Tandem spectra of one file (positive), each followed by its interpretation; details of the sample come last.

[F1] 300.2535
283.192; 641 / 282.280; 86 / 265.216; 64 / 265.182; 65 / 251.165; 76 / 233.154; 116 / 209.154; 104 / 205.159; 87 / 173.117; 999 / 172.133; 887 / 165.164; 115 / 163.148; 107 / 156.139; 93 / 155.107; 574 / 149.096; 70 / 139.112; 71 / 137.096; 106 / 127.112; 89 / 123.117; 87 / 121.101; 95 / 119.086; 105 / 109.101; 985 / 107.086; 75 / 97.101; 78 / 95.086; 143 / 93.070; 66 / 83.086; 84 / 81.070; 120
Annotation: Peaks explained: 173.117 C9H17O3+, 109.101 C8H13+. Composition C17H34NO3+; not identified further. It comes off at 614 s.

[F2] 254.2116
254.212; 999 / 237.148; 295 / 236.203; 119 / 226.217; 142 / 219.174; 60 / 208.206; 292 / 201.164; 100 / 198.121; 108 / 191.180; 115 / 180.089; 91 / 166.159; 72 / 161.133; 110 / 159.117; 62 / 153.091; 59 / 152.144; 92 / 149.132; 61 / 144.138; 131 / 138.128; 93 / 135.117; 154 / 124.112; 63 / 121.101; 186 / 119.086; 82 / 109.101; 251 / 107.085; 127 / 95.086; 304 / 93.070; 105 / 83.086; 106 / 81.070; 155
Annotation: Fragment formulas: 208.206 C14H26N+, 109.101 C8H13+, 95.086 C7H11+. Composition C15H28NO2+; not identified further. It comes off at 603 s.

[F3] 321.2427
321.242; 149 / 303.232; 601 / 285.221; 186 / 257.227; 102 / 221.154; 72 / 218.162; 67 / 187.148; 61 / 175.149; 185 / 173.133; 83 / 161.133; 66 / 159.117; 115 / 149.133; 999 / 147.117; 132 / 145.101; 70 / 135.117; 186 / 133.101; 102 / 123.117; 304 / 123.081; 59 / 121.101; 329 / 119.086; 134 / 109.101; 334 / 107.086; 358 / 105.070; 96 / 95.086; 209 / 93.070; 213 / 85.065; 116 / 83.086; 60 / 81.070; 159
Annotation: Main product ions: 303.232 C20H31O2+, 149.133 C11H17+, 109.101 C8H13+, 107.086 C8H11+. C20H33O3+; most likely C20H32O3 as [M+H]+. No structure assigned. Likely class: Prenol lipids. It comes off at 620 s.

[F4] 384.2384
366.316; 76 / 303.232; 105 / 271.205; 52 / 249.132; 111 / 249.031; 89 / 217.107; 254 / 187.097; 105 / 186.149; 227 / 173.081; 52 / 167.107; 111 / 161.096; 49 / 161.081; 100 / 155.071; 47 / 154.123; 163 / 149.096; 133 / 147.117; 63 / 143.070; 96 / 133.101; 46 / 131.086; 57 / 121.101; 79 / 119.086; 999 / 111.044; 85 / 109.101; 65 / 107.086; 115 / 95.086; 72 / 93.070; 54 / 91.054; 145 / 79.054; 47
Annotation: Composition C20H34NO6+; not identified further. It comes off at 605 s.

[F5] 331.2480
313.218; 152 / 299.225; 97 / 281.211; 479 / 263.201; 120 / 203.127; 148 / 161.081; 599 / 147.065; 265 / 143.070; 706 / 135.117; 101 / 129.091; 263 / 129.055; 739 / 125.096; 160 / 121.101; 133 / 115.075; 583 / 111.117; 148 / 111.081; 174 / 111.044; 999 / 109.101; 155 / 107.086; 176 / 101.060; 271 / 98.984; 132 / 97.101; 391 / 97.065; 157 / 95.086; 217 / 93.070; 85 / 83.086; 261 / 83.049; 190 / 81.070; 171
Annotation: C18H35O5+; most likely C18H34O5 as [M+H]+. No structure assigned. It comes off at 613 s.

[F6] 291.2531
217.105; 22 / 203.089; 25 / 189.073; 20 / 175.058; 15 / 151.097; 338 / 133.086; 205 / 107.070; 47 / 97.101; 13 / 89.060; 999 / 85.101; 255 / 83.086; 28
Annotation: Assigned ions: 151.097 C6H15O4+, 85.101 C6H13+. Composition C16H35O4+; not identified further. Likely class: Organooxygen compounds. It comes off at 627 s.

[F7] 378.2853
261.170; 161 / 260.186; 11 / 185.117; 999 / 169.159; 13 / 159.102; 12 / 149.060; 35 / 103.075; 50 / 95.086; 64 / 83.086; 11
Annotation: Fragment formulas: 261.170 C13H25O5+, 185.117 C10H17O3+, 103.075 C5H11O2+, 95.086 C7H11+. Tentative composition C19H40NO6+. It comes off at 604 s.

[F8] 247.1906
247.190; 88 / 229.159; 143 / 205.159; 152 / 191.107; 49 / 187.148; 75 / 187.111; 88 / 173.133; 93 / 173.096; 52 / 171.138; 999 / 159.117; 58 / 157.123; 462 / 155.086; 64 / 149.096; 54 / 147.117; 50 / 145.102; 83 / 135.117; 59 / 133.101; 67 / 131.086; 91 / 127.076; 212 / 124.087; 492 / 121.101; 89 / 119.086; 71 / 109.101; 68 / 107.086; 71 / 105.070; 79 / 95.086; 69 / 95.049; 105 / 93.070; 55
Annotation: Assigned ions: 171.138 C10H19O2+, 157.123 C9H17O2+, 127.076 C7H11O2+, 95.049 C6H7O+. C13H27O4+; most likely C13H26O4 as [M+H]+. No structure assigned. It comes off at 604 s.

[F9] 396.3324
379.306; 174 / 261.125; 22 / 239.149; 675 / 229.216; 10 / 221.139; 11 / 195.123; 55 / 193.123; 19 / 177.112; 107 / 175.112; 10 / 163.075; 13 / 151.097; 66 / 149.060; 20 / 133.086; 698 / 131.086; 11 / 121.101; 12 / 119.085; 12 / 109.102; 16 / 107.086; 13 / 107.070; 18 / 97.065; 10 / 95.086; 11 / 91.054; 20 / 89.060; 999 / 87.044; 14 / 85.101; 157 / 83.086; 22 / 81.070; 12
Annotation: Peaks explained: 379.306 C20H43O6+, 239.149 C10H23O6+, 133.086 C6H13O3+, 89.060 C4H9O2+. C20H46NO6+; most likely C20H42O6 as [M+NH4]+. No structure assigned. Likely class: Organooxygen compounds. It comes off at 625 s.
Structure candidates for C20H42O6 [M+NH4]+, most likely first: 0.52 2-[2-[2-[2-(2-decoxyethoxy)ethoxy]ethoxy]ethoxy]ethanol, CCCCCCCCCCOCCOCCOCCOCCOCCO; 0.06 CCCCC(C)CCCCOCCOCCOCCOCCOCCO; 0.05 CCCCCCC(C)CCOCCOCCOCCOCCOCCO; 0.04 CC(C)CCCCCCCOCCOCCOCCOCCOCCO; 0.04 CCCCCC(C)CCCOCCOCCOCCOCCOCCO; 0.29 something else

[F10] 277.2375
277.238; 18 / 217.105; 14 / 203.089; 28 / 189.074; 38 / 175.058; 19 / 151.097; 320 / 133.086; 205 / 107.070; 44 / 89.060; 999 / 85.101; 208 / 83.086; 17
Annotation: Assigned ions: 151.097 C6H15O4+, 107.070 C4H11O3+, 85.101 C6H13+. Composition C15H33O4+; not identified further. Likely class: Organooxygen compounds. It comes off at 606 s.

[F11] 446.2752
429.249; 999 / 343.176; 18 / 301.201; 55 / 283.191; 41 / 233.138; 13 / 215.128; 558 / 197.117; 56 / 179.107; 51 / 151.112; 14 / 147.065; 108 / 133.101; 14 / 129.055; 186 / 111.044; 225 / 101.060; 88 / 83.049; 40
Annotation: Main product ions: 429.249 C22H37O8+, 215.128 C11H19O4+, 147.065 C6H11O4+, 129.055 C6H9O3+, 111.044 C6H7O2+, 101.060 C5H9O2+. Composition C22H40NO8+; not identified further. It comes off at 620 s.

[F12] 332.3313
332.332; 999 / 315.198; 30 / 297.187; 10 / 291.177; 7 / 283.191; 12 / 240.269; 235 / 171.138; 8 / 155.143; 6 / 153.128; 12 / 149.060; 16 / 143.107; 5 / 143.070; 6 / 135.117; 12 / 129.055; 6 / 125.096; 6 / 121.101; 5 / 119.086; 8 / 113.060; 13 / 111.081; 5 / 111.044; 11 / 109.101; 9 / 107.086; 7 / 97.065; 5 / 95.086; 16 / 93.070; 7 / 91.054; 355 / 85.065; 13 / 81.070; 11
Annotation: Main product ions: 240.269 C16H34N+, 95.086 C7H11+, 91.054 C7H7+. [M]+ of C23H42N: Benzyl-dimethyl-tetradecylammonium, CCCCCCCCCCCCCC[N+](C)(C)Cc1ccccc1, or an isomer much like it. Likely class: Benzene and substituted derivatives. It comes off at 611 s.
Structure candidates for C23H42N [M]+, most likely first: 0.94 Benzyl-dimethyl-tetradecylammonium, CCCCCCCCCCCCCC[N+](C)(C)Cc1ccccc1; 0.06 something else

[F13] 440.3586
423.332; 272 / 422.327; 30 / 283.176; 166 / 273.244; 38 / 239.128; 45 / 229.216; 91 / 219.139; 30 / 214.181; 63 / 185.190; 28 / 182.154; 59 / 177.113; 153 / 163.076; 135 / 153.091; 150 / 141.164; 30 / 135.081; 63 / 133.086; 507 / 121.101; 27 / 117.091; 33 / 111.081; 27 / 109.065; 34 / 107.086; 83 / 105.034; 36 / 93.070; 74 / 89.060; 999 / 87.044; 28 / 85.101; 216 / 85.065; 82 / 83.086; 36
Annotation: C22H50NO7+; most likely C22H46O7 as [M+NH4]+. No structure assigned. Likely class: Organooxygen compounds. It comes off at 626 s.
Structure candidates for C22H46O7 [M+NH4]+, most likely first: 0.45 CCCCCCCCCCOCCOCCOCCOCCOCCOCCO; 0.06 CC(C)CCCCCCCOCCOCCOCCOCCOCCOCCO; 0.49 something else

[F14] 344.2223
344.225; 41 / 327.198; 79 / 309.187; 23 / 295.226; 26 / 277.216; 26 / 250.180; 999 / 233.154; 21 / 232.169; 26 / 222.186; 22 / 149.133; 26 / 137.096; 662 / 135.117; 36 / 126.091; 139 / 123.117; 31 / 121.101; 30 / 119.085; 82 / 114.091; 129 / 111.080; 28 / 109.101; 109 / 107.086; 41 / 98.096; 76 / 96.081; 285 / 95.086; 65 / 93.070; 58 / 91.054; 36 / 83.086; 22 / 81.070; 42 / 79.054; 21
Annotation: Composition C21H30NO3+; not identified further. It comes off at 625 s.

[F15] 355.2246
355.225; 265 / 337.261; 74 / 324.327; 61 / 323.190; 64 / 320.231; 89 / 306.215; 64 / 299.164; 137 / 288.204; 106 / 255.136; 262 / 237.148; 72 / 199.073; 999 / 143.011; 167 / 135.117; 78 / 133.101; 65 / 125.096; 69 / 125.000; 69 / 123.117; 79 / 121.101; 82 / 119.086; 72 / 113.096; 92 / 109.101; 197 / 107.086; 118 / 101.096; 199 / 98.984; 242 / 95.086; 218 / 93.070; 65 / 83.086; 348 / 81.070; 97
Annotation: C16H36O6P+; most likely C16H35O6P as [M+H]+. No structure assigned. Likely class: Organic phosphoric acids and derivatives. It comes off at 627 s.
Structure candidates for C16H35O6P [M+H]+, most likely first: 0.22 CCCCOCCOP(=O)(OCCCC)OCCOCCCC (in silico); 0.78 something else

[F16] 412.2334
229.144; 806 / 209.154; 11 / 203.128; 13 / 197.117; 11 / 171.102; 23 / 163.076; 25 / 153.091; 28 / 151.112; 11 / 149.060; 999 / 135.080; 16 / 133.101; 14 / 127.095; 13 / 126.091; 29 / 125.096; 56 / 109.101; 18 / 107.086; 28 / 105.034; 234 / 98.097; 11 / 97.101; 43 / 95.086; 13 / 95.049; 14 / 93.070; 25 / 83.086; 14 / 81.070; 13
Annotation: Composition C21H34NO7+; not identified further. Likely class: Benzene and substituted derivatives. It comes off at 617 s.

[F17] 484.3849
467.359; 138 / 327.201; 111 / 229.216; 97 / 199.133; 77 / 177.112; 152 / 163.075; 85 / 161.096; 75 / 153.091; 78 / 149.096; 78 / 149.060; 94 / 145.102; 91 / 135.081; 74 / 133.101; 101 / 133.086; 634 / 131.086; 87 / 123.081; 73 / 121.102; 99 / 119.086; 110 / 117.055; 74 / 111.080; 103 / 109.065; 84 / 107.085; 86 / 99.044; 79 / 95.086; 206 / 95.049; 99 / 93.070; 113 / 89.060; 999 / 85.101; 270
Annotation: C24H54NO8+; most likely C24H50O8 as [M+NH4]+. No structure assigned. Likely class: Organooxygen compounds. It comes off at 626 s.
Structure candidates for C24H50O8 [M+NH4]+, most likely first: 0.50 CCCCCCCCCCOCCOCCOCCOCCOCCOCCOCCO; 0.50 something else

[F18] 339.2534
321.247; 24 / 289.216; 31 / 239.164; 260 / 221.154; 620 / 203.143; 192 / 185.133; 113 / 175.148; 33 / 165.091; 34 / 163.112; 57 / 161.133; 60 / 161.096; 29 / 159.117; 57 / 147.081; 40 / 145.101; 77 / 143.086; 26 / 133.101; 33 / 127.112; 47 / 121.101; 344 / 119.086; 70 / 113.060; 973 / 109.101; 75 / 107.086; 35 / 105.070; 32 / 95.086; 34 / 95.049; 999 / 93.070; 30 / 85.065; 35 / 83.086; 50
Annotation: C20H35O4+; most likely C20H34O4 as [M+H]+. No structure assigned. It comes off at 614 s.

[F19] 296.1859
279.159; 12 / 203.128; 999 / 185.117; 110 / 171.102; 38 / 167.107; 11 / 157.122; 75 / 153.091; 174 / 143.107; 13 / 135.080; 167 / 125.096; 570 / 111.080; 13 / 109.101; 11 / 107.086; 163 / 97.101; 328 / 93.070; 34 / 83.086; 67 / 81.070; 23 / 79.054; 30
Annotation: Peaks explained: 203.128 C10H19O4+, 153.091 C9H13O2+, 125.096 C8H13O+, 97.101 C7H13+. Composition C16H26NO4+; not identified further. It comes off at 619 s.

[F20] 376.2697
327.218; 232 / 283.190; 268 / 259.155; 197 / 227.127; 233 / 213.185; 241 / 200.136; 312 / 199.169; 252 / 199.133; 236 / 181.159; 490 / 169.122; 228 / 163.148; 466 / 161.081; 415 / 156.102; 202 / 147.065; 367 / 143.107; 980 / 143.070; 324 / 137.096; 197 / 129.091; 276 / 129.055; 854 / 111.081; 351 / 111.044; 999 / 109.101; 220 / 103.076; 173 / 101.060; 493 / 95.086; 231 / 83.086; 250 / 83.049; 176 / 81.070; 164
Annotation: Composition C19H38NO6+; not identified further. Likely class: Fatty Acyls. It comes off at 623 s.

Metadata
Source given for the study: environmental samples
Instrument: Q Exactive
Sample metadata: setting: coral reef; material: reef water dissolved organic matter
Project: Moorea2021 Diel PearlJam Recharge
Keywords: Coral reefs, DOM
MassIVE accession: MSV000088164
